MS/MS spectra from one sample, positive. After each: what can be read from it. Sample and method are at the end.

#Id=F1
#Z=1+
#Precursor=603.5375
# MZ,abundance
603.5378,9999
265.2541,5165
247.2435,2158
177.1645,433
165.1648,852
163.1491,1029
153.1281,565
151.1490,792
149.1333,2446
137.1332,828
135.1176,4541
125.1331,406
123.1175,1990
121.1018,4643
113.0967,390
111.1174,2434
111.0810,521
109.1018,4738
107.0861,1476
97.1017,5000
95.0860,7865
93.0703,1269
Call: Composition C39H71O4+; not identified further. Class: Glycerolipids. tR 1555 s.
Peaks:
93.0703 C7H9+
95.0860 C7H11+
97.1017 C7H13+
107.0861 C8H11+
109.1018 C8H13+
111.0810 C7H11O+
111.1174 C8H15+
113.0967 C7H13O+
121.1018 C9H13+
123.1175 C9H15+
125.1331 C9H17+
135.1176 C10H15+
137.1332 C10H17+
149.1333 C11H17+
151.1490 C11H19+
153.1281 C10H17O+
163.1491 C12H19+
165.1648 C12H21+
177.1645 C13H21+
247.2435 C18H31+
265.2541 C18H33O+
603.5378 precursor

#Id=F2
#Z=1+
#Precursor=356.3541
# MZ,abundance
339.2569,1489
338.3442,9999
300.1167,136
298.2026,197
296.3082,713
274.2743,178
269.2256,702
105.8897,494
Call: Composition C22H46NO2+; not identified further. tR 1569 s.
Peaks:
338.3442 C22H44NO+ (H2O lost)

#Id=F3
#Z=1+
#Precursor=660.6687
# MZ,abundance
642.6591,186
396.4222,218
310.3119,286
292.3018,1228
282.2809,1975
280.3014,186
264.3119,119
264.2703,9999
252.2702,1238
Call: Fragments are those of a ceramide. Mass fits Cer 18:1;O2/26:0, C44H87NO3, as [M+H-H2O]+. Double-bond positions are not determined. tR 1574 s.
Peaks:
252.2702 C17H34N+
264.2703 C18H34N+
282.2809 C18H36NO+
292.3018 C20H38N+

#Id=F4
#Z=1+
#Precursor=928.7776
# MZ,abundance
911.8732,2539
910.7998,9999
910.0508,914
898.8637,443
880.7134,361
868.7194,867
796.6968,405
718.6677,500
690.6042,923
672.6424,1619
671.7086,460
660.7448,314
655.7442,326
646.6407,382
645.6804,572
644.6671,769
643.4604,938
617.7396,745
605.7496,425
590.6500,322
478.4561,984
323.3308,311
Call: No annotation. tR 1594 s.

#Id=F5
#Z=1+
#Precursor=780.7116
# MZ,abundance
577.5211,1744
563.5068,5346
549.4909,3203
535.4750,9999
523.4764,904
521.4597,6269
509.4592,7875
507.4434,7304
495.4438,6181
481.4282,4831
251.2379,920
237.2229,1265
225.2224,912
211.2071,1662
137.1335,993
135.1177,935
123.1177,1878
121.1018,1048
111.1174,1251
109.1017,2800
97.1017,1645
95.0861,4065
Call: [M+NH4]+ of TG 45:1, C48H90O6 (rule-based lipid annotation). tR 1622 s.
Peaks:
95.0861 C7H11+
97.1017 C7H13+
109.1017 C8H13+
111.1174 C8H15+
121.1018 C9H13+
123.1177 C9H15+
135.1177 C10H15+
137.1335 C10H17+
211.2071 C14H27O+
225.2224 C15H29O+
237.2229 C16H29O+
251.2379 C17H31O+
481.4282 C30H57O4+
495.4438 C31H59O4+
507.4434 C32H59O4+
509.4592 C32H61O4+
521.4597 C33H61O4+
523.4764 C33H63O4+
535.4750 C34H63O4+
549.4909 C35H65O4+
563.5068 C36H67O4+
577.5211 C37H69O4+

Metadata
Species: Homo sapiens
Acquired on: LTQ Orbitrap Velos
This injection: material: cells; strain: HEK293T; time: 48 h
Title: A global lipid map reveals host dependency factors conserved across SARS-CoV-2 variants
